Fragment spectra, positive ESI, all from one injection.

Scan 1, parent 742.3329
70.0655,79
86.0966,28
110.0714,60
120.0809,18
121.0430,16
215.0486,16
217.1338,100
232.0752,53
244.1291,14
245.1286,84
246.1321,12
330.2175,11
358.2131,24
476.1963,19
Fragment formulas: 245.1286 C14H17N2O2+, 217.1338 C13H17N2O+, 110.0714 C5H8N3+, 70.0655 C4H8N+. Best formula C33H51N5O12S as [M+H]+; not identified further. Retention 2.3 min.

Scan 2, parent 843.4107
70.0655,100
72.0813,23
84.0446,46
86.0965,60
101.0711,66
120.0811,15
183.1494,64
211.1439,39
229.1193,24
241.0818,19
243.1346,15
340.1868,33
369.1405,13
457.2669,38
Peaks explained: 101.0711 C4H9N2O+, 70.0655 C4H8N+. C36H59N8O15+; most likely C36H58N8O15 as [M+H]+. No structure assigned. Retention 2.3 min.

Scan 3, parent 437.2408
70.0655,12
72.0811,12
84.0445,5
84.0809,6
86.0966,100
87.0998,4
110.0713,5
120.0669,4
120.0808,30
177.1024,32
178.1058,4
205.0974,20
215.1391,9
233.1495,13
Peaks explained: 177.1024 C10H13N2O+, 120.0808 C8H10N+, 86.0966 C5H12N+. C21H33N4O6+; most likely C21H32N4O6 as [M+H]+. No structure assigned. Retention 2.3 min.

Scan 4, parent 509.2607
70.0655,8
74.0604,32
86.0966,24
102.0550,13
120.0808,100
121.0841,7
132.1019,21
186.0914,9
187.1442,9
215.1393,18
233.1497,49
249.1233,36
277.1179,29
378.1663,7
Peaks explained: 277.1179 C14H17N2O4+, 249.1233 C13H17N2O3+, 233.1497 C10H21N2O4+, 120.0808 C8H10N+, 86.0966 C5H12N+, 74.0604 C3H8NO+. C24H37N4O8+; most likely C24H36N4O8 as [M+H]+. No structure assigned. Retention 2.3 min.

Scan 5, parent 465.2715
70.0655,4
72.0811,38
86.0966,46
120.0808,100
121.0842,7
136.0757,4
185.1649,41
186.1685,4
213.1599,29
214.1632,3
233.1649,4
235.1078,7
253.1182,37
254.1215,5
Main product ions: 253.1182 C12H17N2O4+, 213.1599 C11H21N2O2+, 185.1649 C10H21N2O+, 120.0808 C8H10N+, 86.0966 C5H12N+, 72.0811 C4H10N+. Ion formula C23H37N4O6+; adduct and structure open. Retention 2.4 min.

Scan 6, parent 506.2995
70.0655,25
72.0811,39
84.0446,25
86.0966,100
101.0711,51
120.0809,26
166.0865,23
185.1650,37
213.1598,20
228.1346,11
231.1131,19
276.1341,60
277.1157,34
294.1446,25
Fragment formulas: 277.1157 C9H17N4O6+, 276.1341 C14H18N3O3+, 185.1650 C10H21N2O+, 101.0711 C4H9N2O+, 86.0966 C5H12N+, 72.0811 C4H10N+. C25H40N5O6+; most likely C25H39N5O6 as [M+H]+. No structure assigned. Retention 2.4 min.
Chance of each structure for C25H39N5O6 [M+H]+: CCC(C)C(N)C(=O)NC(C(=O)NC(CCC(N)=O)C(=O)NC(Cc1ccccc1)C(=O)O)C(C)C (in silico) (0.20); none of these (0.80)

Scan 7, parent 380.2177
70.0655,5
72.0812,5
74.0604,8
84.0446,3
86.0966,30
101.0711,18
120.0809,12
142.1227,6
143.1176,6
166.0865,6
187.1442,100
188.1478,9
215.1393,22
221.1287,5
Assigned ions: 215.1393 C10H19N2O3+, 187.1442 C9H19N2O2+, 120.0809 C8H10N+, 101.0711 C4H9N2O+, 86.0966 C5H12N+, 74.0604 C3H8NO+. C19H30N3O5+; most likely C19H29N3O5 as [M+H]+. No structure assigned. Retention 2.5 min.
Chance of each structure for C19H29N3O5 [M+H]+: Thr-Ile-Phe, CCC(C)C(NC(=O)C(N)C(C)O)C(=O)NC(Cc1ccccc1)C(=O)O (0.44); Thr-Leu-Phe, CC(C)CC(NC(=O)C(N)C(C)O)C(=O)NC(Cc1ccccc1)C(=O)O (0.07); none of these (0.49)

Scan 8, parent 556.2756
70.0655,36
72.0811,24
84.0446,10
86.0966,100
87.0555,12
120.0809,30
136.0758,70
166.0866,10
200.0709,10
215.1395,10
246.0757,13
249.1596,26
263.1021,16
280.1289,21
Fragments: 136.0758 C8H10NO+, 120.0809 C8H10N+, 86.0966 C5H12N+, 70.0655 C4H8N+. C28H38N5O7+; most likely C28H37N5O7 as [M+H]+. No structure assigned. Retention 2.5 min.
Chance of each structure for C28H37N5O7 [M+H]+: CCC(C)C(N)C(=O)NC(Cc1ccc(O)cc1)C(=O)NC(CC(N)=O)C(=O)NC(Cc1ccccc1)C(=O)O (in silico) (0.12); none of these (0.88)

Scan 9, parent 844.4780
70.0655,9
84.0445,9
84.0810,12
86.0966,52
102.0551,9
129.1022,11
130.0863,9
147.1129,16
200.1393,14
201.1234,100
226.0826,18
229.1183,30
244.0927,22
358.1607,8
Assigned ions: 201.1234 C9H17N2O3+, 147.1129 C6H15N2O2+, 86.0966 C5H12N+. C37H66N9O13+; most likely C37H65N9O13 as [M+H]+. No structure assigned. Retention 2.5 min.

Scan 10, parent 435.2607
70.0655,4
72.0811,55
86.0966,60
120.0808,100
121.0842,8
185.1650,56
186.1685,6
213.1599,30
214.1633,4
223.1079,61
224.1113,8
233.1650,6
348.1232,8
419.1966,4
Main product ions: 223.1079 C11H15N2O3+, 120.0808 C8H10N+, 86.0966 C5H12N+. C22H35N4O5+; most likely C22H34N4O5 as [M+H]+. No structure assigned. Retention 2.5 min.
Chance of each structure for C22H34N4O5 [M+H]+: CC(C)CC(NC(=O)C(N)C(C)C)C(=O)NC(Cc1ccccc1)C(=O)NCC(=O)O (in silico) (0.12); CCC(C)C(NC(=O)C(N)C(C)C)C(=O)NC(Cc1ccccc1)C(=O)NCC(=O)O (in silico) (0.03); none of these (0.85)

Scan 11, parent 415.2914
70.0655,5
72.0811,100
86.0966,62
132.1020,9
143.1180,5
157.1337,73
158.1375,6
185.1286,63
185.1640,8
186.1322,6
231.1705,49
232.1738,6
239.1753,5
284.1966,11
Peaks explained: 157.1337 C8H17N2O+, 72.0811 C4H10N+. C20H39N4O5+; most likely C20H38N4O5 as [M+H]+. No structure assigned. Retention 2.5 min.
Chance of each structure for C20H38N4O5 [M+H]+: CCC(C)C(NC(=O)C(NC(=O)C(NC(=O)C(C)N)C(C)CC)C(C)C)C(=O)O (in silico) (0.07); CCC(C)C(NC(=O)C(C)N)C(=O)NC(C(=O)NC(CC(C)C)C(=O)O)C(C)C (in silico) (0.03); none of these (0.90)

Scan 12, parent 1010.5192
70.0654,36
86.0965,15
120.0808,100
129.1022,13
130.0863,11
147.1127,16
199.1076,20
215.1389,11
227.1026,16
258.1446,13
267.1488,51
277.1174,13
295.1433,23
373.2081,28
Assigned ions: 267.1488 C17H19N2O+, 120.0808 C8H10N+, 70.0654 C4H8N+. Ion formula C49H72N9O14+; adduct and structure open. Retention 2.5 min.

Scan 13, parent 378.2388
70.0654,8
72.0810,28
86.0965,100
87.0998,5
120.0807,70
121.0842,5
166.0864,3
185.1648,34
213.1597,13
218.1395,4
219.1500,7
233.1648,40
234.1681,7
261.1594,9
Assigned ions: 120.0807 C8H10N+, 86.0965 C5H12N+. C20H32N3O4+; most likely C20H31N3O4 as [M+H]+. No structure assigned. Retention 2.6 min.
Chance of each structure for C20H31N3O4 [M+H]+: Ile-Phe-Val, CCC(C)C(N)C(=O)NC(Cc1ccccc1)C(=O)NC(C(=O)O)C(C)C (0.23); Leu-Phe-Val, CC(C)CC(N)C(=O)NC(Cc1ccccc1)C(=O)NC(C(=O)O)C(C)C (0.05); Leu-Val-Phe, CC(C)CC(N)C(=O)NC(C(=O)NC(Cc1ccccc1)C(=O)O)C(C)C (0.04); none of these (0.68)

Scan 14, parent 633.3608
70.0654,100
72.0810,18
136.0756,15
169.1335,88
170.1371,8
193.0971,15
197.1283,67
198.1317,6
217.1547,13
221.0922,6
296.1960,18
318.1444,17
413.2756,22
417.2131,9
Assigned ions: 169.1335 C9H17N2O+, 70.0654 C4H8N+. C31H49N6O8+; most likely C31H48N6O8 as [M+H]+. No structure assigned. Retention 2.6 min.
Chance of each structure for C31H48N6O8 [M+H]+: CC(C)C(NC(=O)C(NC(=O)C(NC(=O)C1CCCN1C(=O)C(Cc1ccc(O)cc1)NC(=O)CN)C(C)C)C(C)C)C(=O)O (in silico) (0.22); none of these (0.78)

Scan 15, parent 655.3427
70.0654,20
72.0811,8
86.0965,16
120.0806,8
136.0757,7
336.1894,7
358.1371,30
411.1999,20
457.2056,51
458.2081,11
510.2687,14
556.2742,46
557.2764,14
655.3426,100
Fragment formulas: 86.0965 C5H12N+, 72.0811 C4H10N+, 70.0654 C4H8N+. C31H48N6NaO8+; most likely C31H48N6O8 as [M+Na]+. No structure assigned. Likely class: Polypeptides. Retention 2.6 min.

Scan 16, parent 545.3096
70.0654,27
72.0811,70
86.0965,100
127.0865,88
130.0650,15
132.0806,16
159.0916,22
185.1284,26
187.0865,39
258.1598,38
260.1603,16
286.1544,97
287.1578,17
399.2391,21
Assigned ions: 286.1544 C16H20N3O2+, 258.1598 C15H20N3O+, 187.0865 C11H11N2O+, 127.0865 C6H11N2O+, 86.0965 C5H12N+, 72.0811 C4H10N+. C27H41N6O6+; most likely C27H40N6O6 as [M+H]+. No structure assigned. Likely class: Polypeptides. Retention 2.6 min.

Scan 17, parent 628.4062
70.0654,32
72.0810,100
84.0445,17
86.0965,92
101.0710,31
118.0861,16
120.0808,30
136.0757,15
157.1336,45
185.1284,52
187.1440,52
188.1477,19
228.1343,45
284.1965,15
Fragments: 86.0965 C5H12N+, 72.0810 C4H10N+. C29H54N7O8+; most likely C29H53N7O8 as [M+H]+. No structure assigned. Retention 2.6 min.

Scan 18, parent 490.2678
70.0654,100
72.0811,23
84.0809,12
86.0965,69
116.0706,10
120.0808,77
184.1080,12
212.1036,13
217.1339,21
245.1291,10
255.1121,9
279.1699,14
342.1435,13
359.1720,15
Peaks explained: 120.0808 C8H10N+, 86.0965 C5H12N+, 72.0811 C4H10N+, 70.0654 C4H8N+. C24H36N5O6+; most likely C24H35N5O6 as [M+H]+. No structure assigned. Retention 2.6 min.
Chance of each structure for C24H35N5O6 [M+H]+: CC(C)CC(NC(=O)C(Cc1ccccc1)NC(=O)C1CCCN1C(=O)C(N)CC(N)=O)C(=O)O (in silico) (0.08); CCC(C)C(NC(=O)C(Cc1ccccc1)NC(=O)C1CCCN1C(=O)C(N)CC(N)=O)C(=O)O (in silico) (0.06); none of these (0.86)

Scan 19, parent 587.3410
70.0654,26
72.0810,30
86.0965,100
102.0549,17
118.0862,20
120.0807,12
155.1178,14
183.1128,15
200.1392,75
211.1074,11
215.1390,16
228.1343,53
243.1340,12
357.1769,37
Main product ions: 357.1769 C15H25N4O6+, 228.1343 C10H18N3O3+, 200.1392 C9H18N3O2+, 86.0965 C5H12N+. C26H47N6O9+; most likely C26H46N6O9 as [M+H]+. No structure assigned. Likely class: Carboxylic acids and derivatives. Retention 2.6 min.

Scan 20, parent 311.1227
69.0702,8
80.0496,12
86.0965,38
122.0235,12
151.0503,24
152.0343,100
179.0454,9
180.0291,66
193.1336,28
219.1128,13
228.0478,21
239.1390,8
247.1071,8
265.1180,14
Peaks explained: 180.0291 C8H6NO4+, 152.0343 C7H6NO3+. C14H19N2O6+; most likely C14H18N2O6 as [M+H]+. No structure assigned. Retention 2.7 min.

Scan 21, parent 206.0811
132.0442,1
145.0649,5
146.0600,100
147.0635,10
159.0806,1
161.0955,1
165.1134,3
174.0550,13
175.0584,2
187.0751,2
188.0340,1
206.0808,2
Main product ions: 174.0550 C10H8NO2+, 146.0600 C9H8NO+, 145.0649 C10H9O+. C11H12NO3+; most likely C11H11NO3 as [M+H]+. No structure assigned. Retention 2.7 min.
Chance of each structure for C11H11NO3 [M+H]+: Methyl oxindole-3-acetate, COC(=O)CC1C(=O)Nc2ccccc21 (0.40); none of these (0.60)

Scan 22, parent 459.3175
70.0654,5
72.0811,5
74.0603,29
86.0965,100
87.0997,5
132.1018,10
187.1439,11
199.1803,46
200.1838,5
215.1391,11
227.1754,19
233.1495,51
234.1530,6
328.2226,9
Assigned ions: 233.1495 C10H21N2O4+, 199.1803 C11H23N2O+, 86.0965 C5H12N+, 74.0603 C3H8NO+. C22H43N4O6+; most likely C22H42N4O6 as [M+H]+. No structure assigned. Retention 2.7 min.

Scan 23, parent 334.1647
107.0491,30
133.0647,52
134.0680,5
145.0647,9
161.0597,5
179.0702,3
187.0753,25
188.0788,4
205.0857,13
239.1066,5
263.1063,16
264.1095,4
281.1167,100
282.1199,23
Assigned ions: 281.1167 C18H17O3+, 263.1063 C18H15O2+, 205.0857 C12H13O3+, 187.0753 C12H11O2+, 133.0647 C9H9O+, 107.0491 C7H7O+. C18H24NO5+; most likely C18H20O5 as [M+NH4]+. No structure assigned. Retention 2.7 min.

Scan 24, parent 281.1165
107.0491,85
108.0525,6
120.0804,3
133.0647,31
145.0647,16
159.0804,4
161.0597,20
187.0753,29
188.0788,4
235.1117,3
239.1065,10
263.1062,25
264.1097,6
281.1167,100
Fragments: 263.1062 C18H15O2+, 187.0753 C12H11O2+, 161.0597 C10H9O2+, 145.0647 C10H9O+, 133.0647 C9H9O+, 107.0491 C7H7O+. Ion formula C18H17O3+; adduct and structure open. Retention 2.7 min.

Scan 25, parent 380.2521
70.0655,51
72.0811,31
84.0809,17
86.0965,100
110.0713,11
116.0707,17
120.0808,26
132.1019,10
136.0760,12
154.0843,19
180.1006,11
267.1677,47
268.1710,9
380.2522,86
Fragments: 86.0965 C5H12N+, 70.0655 C4H8N+. C18H35N3NaO4+; most likely C18H35N3O4 as [M+Na]+. No structure assigned. Retention 2.8 min.

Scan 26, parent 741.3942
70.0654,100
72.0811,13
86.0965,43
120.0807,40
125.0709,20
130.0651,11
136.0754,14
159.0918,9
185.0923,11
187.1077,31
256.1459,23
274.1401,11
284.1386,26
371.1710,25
C36H53N8O9+; most likely C36H52N8O9 as [M+H]+. No structure assigned. Retention 2.8 min.

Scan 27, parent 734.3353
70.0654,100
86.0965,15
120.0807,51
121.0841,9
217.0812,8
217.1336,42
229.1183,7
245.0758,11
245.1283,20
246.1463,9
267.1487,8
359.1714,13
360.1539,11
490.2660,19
Fragment formulas: 245.1283 C14H17N2O2+, 217.1336 C13H17N2O+, 120.0807 C8H10N+, 70.0654 C4H8N+. C33H48N7O12+; most likely C33H47N7O12 as [M+H]+. No structure assigned. Retention 2.8 min.

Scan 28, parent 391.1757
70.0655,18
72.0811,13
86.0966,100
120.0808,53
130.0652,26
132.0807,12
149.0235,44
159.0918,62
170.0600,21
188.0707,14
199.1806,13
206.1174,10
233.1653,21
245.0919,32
Assigned ions: 159.0918 C10H11N2+, 86.0966 C5H12N+. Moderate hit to H-trp-trp-oh, NC(Cc1c[nH]c2ccccc12)C(=O)NC(Cc1c[nH]c2ccccc12)C(=O)O; C22H22N4O3 as [M+H]+. The formula is firmer than the structure. Retention 2.8 min.

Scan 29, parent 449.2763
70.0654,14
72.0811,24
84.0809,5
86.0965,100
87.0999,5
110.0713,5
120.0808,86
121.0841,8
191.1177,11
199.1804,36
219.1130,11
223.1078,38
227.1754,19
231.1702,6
Peaks explained: 223.1078 C11H15N2O3+, 120.0808 C8H10N+, 86.0965 C5H12N+. C23H37N4O5+; most likely C23H36N4O5 as [M+H]+. No structure assigned. Retention 2.8 min.

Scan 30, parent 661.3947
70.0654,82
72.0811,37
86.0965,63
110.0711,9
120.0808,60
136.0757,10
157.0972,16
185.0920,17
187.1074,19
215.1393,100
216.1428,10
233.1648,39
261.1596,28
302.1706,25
Peaks explained: 215.1393 C10H19N2O3+, 86.0965 C5H12N+, 70.0654 C4H8N+. C33H53N6O8+; most likely C33H52N6O8 as [M+H]+. No structure assigned. Retention 2.8 min.
Chance of each structure for C33H52N6O8 [M+H]+: CC(C)CC(NC(=O)C(N)Cc1ccccc1)C(=O)NC(C(=O)NC(CO)C(=O)N1CCCC1C(=O)NC(C(=O)O)C(C)C)C(C)C (in silico) (0.14); none of these (0.86)

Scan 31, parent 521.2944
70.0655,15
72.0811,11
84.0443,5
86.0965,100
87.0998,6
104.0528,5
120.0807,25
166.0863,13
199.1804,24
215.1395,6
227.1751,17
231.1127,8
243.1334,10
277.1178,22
Assigned ions: 120.0807 C8H10N+, 86.0965 C5H12N+. C26H41N4O7+; most likely C26H40N4O7 as [M+H]+. No structure assigned. Retention 2.9 min.
Chance of each structure for C26H40N4O7 [M+H]+: CCC(C)C(N)C(=O)NC(C(=O)NC(CCC(=O)O)C(=O)NC(Cc1ccccc1)C(=O)O)C(C)CC (in silico) (0.11); CCC(C)C(N)C(=O)NC(CC(C)C)C(=O)NC(CCC(=O)O)C(=O)NC(Cc1ccccc1)C(=O)O (in silico) (0.04); CCC(C)C(NC(=O)C(N)CC(C)C)C(=O)NC(CCC(=O)O)C(=O)NC(Cc1ccccc1)C(=O)O (in silico) (0.04); none of these (0.81)

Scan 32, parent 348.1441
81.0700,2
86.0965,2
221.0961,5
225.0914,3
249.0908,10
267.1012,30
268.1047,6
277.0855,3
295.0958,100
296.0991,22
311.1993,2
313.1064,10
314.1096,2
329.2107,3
Main product ions: 313.1064 C18H17O5+, 295.0958 C18H15O4+, 267.1012 C17H15O3+, 249.0908 C17H13O2+. C18H22NO6+; most likely C18H18O6 as [M+NH4]+. No structure assigned. Retention 2.9 min.
Chance of each structure for C18H18O6 [M+NH4]+: O=C(O)CCc1ccc(O)c(-c2cc(CCC(=O)O)ccc2O)c1 (0.21); 2,2-bis(3-hydroxyphenyl)hexanedioic acid, O=C(O)CCCC(C(=O)O)(c1cccc(O)c1)c1cccc(O)c1 (0.05); none of these (0.74)

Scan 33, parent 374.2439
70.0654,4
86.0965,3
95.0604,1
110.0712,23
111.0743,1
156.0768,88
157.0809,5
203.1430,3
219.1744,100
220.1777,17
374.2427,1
Fragment formulas: 219.1744 C15H23O+, 156.0768 C6H10N3O2+, 110.0712 C5H8N3+. C21H32N3O3+; most likely C21H31N3O3 as [M+H]+. No structure assigned. Retention 2.9 min.
Chance of each structure for C21H31N3O3 [M+H]+: CC(C)(C)c1cc(CNC(Cc2cnc[nH]2)C(=O)O)cc(C(C)(C)C)c1O (in silico) (0.20); none of these (0.80)

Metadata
Organism: Mus musculus
MS platform: Q Exactive
Study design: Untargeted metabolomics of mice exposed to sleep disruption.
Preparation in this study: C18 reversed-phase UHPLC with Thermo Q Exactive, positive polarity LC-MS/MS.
Strain: C57BL/6N
Treatment: sleep disruption (group not specified)
Method: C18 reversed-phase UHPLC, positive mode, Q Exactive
Data set: ONR MouseStudy
MassIVE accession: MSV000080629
